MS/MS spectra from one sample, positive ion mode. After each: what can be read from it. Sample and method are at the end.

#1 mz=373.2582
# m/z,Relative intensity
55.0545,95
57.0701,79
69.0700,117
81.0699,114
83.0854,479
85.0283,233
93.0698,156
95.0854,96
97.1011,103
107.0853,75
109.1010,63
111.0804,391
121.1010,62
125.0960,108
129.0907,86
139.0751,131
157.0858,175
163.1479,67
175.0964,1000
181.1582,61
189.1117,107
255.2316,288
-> C20H37O6+; most likely C20H36O6 as [M+H]+. No structure assigned. Class: Fatty Acyls. Eluted at 371 s.
Peak formulas, by exact mass: m/z 55.0545 C4H7+; m/z 57.0701 C4H9+; m/z 69.0700 C5H9+; m/z 81.0699 C6H9+; m/z 83.0854 C6H11+; m/z 85.0283 C4H5O2+; m/z 93.0698 C7H9+; m/z 95.0854 C7H11+; m/z 97.1011 C7H13+; m/z 107.0853 C8H11+; m/z 109.1010 C8H13+; m/z 111.0804 C7H11O+; m/z 121.1010 C9H13+; m/z 125.0960 C8H13O+; m/z 129.0907 C7H13O2+; m/z 139.0751 C8H11O2+; m/z 157.0858 C8H13O3+; m/z 163.1479 C12H19+; m/z 175.0964 C8H15O4+; m/z 181.1582 C12H21O+; m/z 189.1117 C9H17O4+; m/z 255.2316 C16H31O2+
Possible structures for C20H36O6 [M+H]+ (probability): O=C(O)CCCCCCCCCCCOC(=O)CCCCCCC(=O)O (in silico) 0.09; CCCCCCCCCCC(OC(=O)CCCCCCC(=O)O)C(=O)O (in silico) 0.03; something else 0.88

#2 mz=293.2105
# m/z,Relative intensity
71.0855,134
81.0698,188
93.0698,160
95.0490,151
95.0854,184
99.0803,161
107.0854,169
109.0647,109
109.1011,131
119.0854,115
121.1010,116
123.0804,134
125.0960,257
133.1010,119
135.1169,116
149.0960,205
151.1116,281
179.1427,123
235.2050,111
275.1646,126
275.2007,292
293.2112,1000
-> Composition C18H29O3+; not identified further. Eluted at 384 s.
Peak formulas, by exact mass: m/z 71.0855 C5H11+; m/z 81.0698 C6H9+; m/z 93.0698 C7H9+; m/z 95.0490 C6H7O+; m/z 95.0854 C7H11+; m/z 99.0803 C6H11O+; m/z 107.0854 C8H11+; m/z 109.0647 C7H9O+; m/z 109.1011 C8H13+; m/z 119.0854 C9H11+; m/z 121.1010 C9H13+; m/z 123.0804 C8H11O+; m/z 125.0960 C8H13O+; m/z 133.1010 C10H13+; m/z 135.1169 C10H15+; m/z 149.0960 C10H13O+; m/z 151.1116 C10H15O+; m/z 179.1427 C12H19O+; m/z 235.2050 C16H27O+; m/z 275.2007 C18H27O2+; m/z 293.2112 precursor

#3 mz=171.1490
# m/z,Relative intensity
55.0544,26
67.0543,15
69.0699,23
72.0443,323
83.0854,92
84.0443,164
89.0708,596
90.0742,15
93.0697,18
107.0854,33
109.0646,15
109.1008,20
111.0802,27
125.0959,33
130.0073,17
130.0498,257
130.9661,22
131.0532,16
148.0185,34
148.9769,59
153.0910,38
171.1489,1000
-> C9H19N2O+; most likely C9H18N2O as [M+H]+. No structure assigned. Eluted at 377 s.
Peak formulas, by exact mass: m/z 55.0544 C4H7+; m/z 72.0443 C3H6NO+; m/z 83.0854 C6H11+; m/z 84.0443 C4H6NO+; m/z 89.0708 C3H9N2O+; m/z 107.0854 C8H11+; m/z 111.0802 C7H11O+; m/z 125.0959 C8H13O+; m/z 171.1489 precursor
Possible structures for C9H18N2O [M+H]+ (probability): 3-Cyclohexyl-1,1-dimethylurea, CN(C)C(=O)NC1CCCCC1 0.14; something else 0.86

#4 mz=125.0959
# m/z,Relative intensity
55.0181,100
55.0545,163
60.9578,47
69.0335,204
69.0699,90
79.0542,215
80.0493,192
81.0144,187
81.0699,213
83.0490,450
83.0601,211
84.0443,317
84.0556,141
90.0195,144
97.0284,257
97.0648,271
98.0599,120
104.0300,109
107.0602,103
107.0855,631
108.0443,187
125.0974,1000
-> Composition C8H13O+; not identified further. Eluted at 379 s.
Peak formulas, by exact mass: m/z 55.0181 C3H3O+; m/z 55.0545 C4H7+; m/z 69.0335 C4H5O+; m/z 69.0699 C5H9+; m/z 79.0542 C6H7+; m/z 81.0699 C6H9+; m/z 83.0490 C5H7O+; m/z 97.0648 C6H9O+; m/z 107.0855 C8H11+
Possible structures for C8H12O [M+H]+ (probability): 2,4-Octadienal, CCCC=CC=CC=O 0.13; 5-ethyl-4-methylcyclopent-2-en-1-one, CCC1C(=O)C=CC1C 0.09; 2-butylfuran, CCCCc1ccco1 0.07; something else 0.71

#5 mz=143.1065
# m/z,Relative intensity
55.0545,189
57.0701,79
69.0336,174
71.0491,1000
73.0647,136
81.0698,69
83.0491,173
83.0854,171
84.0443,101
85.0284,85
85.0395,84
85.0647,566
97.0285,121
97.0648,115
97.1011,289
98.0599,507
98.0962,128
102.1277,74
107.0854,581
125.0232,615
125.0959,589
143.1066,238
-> Composition C8H15O2+; not identified further. Eluted at 393 s.
Peak formulas, by exact mass: m/z 55.0545 C4H7+; m/z 57.0701 C4H9+; m/z 69.0336 C4H5O+; m/z 71.0491 C4H7O+; m/z 73.0647 C4H9O+; m/z 81.0698 C6H9+; m/z 83.0491 C5H7O+; m/z 83.0854 C6H11+; m/z 85.0284 C4H5O2+; m/z 85.0647 C5H9O+; m/z 97.0648 C6H9O+; m/z 97.1011 C7H13+; m/z 107.0854 C8H11+; m/z 125.0959 C8H13O+; m/z 143.1066 precursor

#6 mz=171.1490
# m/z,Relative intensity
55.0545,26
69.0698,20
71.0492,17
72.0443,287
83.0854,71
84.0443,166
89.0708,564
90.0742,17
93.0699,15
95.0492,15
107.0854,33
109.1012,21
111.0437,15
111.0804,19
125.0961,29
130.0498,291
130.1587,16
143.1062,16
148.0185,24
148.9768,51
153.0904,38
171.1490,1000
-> C9H19N2O+; most likely C9H18N2O as [M+H]+. No structure assigned. Eluted at 389 s.
Peak formulas, by exact mass: m/z 55.0545 C4H7+; m/z 72.0443 C3H6NO+; m/z 83.0854 C6H11+; m/z 84.0443 C4H6NO+; m/z 89.0708 C3H9N2O+; m/z 107.0854 C8H11+; m/z 125.0961 C8H13O+; m/z 171.1490 precursor
Possible structures for C9H18N2O [M+H]+ (probability): 3-Cyclohexyl-1,1-dimethylurea, CN(C)C(=O)NC1CCCCC1 0.14; something else 0.86

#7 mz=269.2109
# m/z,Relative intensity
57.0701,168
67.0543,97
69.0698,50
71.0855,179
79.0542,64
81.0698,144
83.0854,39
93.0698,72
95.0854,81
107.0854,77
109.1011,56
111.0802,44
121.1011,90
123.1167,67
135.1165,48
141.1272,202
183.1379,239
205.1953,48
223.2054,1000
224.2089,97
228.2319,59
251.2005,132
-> C16H29O3+; most likely C16H28O3 as [M+H]+. No structure assigned. Eluted at 388 s.
Peak formulas, by exact mass: m/z 57.0701 C4H9+; m/z 67.0543 C5H7+; m/z 69.0698 C5H9+; m/z 71.0855 C5H11+; m/z 79.0542 C6H7+; m/z 81.0698 C6H9+; m/z 93.0698 C7H9+; m/z 95.0854 C7H11+; m/z 107.0854 C8H11+; m/z 109.1011 C8H13+; m/z 111.0802 C7H11O+; m/z 121.1011 C9H13+; m/z 123.1167 C9H15+; m/z 135.1165 C10H15+; m/z 141.1272 C9H17O+; m/z 183.1379 C11H19O2+; m/z 205.1953 C15H25+; m/z 223.2054 C15H27O+; m/z 251.2005 C16H27O2+

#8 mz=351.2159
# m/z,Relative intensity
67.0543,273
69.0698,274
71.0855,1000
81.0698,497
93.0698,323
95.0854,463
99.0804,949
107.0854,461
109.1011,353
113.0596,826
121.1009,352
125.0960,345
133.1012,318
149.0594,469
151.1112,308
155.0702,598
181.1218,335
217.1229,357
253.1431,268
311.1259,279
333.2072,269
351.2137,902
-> Composition C20H31O5+; not identified further. Eluted at 383 s.
Peak formulas, by exact mass: m/z 67.0543 C5H7+; m/z 69.0698 C5H9+; m/z 71.0855 C5H11+; m/z 81.0698 C6H9+; m/z 93.0698 C7H9+; m/z 95.0854 C7H11+; m/z 99.0804 C6H11O+; m/z 107.0854 C8H11+; m/z 109.1011 C8H13+; m/z 113.0596 C6H9O2+; m/z 121.1009 C9H13+; m/z 125.0960 C8H13O+; m/z 133.1012 C10H13+; m/z 149.0594 C9H9O2+; m/z 151.1112 C10H15O+; m/z 155.0702 C8H11O3+; m/z 181.1218 C11H17O2+; m/z 217.1229 C14H17O2+; m/z 253.1431 C14H21O4+; m/z 351.2137 precursor

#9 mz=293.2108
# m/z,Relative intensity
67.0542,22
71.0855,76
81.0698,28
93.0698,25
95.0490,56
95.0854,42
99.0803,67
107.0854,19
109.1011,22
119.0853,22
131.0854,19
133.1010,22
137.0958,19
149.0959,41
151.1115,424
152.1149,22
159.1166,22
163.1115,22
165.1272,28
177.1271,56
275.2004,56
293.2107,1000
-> Composition C18H29O3+; not identified further. Eluted at 374 s.
Peak formulas, by exact mass: m/z 67.0542 C5H7+; m/z 71.0855 C5H11+; m/z 81.0698 C6H9+; m/z 93.0698 C7H9+; m/z 95.0490 C6H7O+; m/z 95.0854 C7H11+; m/z 99.0803 C6H11O+; m/z 107.0854 C8H11+; m/z 109.1011 C8H13+; m/z 119.0853 C9H11+; m/z 131.0854 C10H11+; m/z 133.1010 C10H13+; m/z 137.0958 C9H13O+; m/z 149.0959 C10H13O+; m/z 151.1115 C10H15O+; m/z 159.1166 C12H15+; m/z 163.1115 C11H15O+; m/z 165.1272 C11H17O+; m/z 177.1271 C12H17O+; m/z 275.2004 C18H27O2+; m/z 293.2107 precursor

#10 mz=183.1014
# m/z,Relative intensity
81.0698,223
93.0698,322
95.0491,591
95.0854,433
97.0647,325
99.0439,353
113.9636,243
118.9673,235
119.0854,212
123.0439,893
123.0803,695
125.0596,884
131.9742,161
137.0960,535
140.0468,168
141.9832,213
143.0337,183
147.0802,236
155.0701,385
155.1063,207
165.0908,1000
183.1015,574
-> Composition C10H15O3+; not identified further. Eluted at 377 s.
Peak formulas, by exact mass: m/z 81.0698 C6H9+; m/z 93.0698 C7H9+; m/z 95.0491 C6H7O+; m/z 95.0854 C7H11+; m/z 97.0647 C6H9O+; m/z 99.0439 C5H7O2+; m/z 119.0854 C9H11+; m/z 123.0439 C7H7O2+; m/z 123.0803 C8H11O+; m/z 125.0596 C7H9O2+; m/z 137.0960 C9H13O+; m/z 140.0468 C7H8O3+•; m/z 147.0802 C10H11O+; m/z 155.0701 C8H11O3+; m/z 155.1063 C9H15O2+; m/z 165.0908 C10H13O2+; m/z 183.1015 precursor

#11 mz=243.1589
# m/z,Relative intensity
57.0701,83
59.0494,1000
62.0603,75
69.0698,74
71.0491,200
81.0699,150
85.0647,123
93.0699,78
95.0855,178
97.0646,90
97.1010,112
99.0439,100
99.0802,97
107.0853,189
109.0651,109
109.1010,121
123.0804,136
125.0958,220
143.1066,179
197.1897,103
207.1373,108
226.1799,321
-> Composition C13H23O4+; not identified further. Eluted at 380 s.
Peak formulas, by exact mass: m/z 57.0701 C4H9+; m/z 59.0494 C3H7O+; m/z 69.0698 C5H9+; m/z 71.0491 C4H7O+; m/z 81.0699 C6H9+; m/z 85.0647 C5H9O+; m/z 93.0699 C7H9+; m/z 95.0855 C7H11+; m/z 97.0646 C6H9O+; m/z 97.1010 C7H13+; m/z 99.0439 C5H7O2+; m/z 99.0802 C6H11O+; m/z 107.0853 C8H11+; m/z 109.0651 C7H9O+; m/z 109.1010 C8H13+; m/z 123.0804 C8H11O+; m/z 125.0958 C8H13O+; m/z 143.1066 C8H15O2+; m/z 207.1373 C13H19O2+

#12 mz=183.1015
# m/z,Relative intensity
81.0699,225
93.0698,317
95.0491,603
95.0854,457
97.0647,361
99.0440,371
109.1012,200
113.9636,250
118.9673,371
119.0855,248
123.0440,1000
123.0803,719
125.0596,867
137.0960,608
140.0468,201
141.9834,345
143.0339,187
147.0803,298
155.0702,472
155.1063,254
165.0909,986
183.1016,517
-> Composition C10H15O3+; not identified further. Eluted at 388 s.
Peak formulas, by exact mass: m/z 81.0699 C6H9+; m/z 93.0698 C7H9+; m/z 95.0491 C6H7O+; m/z 95.0854 C7H11+; m/z 97.0647 C6H9O+; m/z 99.0440 C5H7O2+; m/z 109.1012 C8H13+; m/z 119.0855 C9H11+; m/z 123.0440 C7H7O2+; m/z 123.0803 C8H11O+; m/z 125.0596 C7H9O2+; m/z 137.0960 C9H13O+; m/z 140.0468 C7H8O3+•; m/z 147.0803 C10H11O+; m/z 155.0702 C8H11O3+; m/z 155.1063 C9H15O2+; m/z 165.0909 C10H13O2+; m/z 183.1016 precursor

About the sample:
Source given for the study: built environment
MS platform: Q Exactive
Sample: setting: office building; method: C18 positive ESI Q Exactive Plus; extract: 50% ethanol; material: metal surface swab; surface location: building_door_handle
Study: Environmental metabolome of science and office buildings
Keywords: built environment
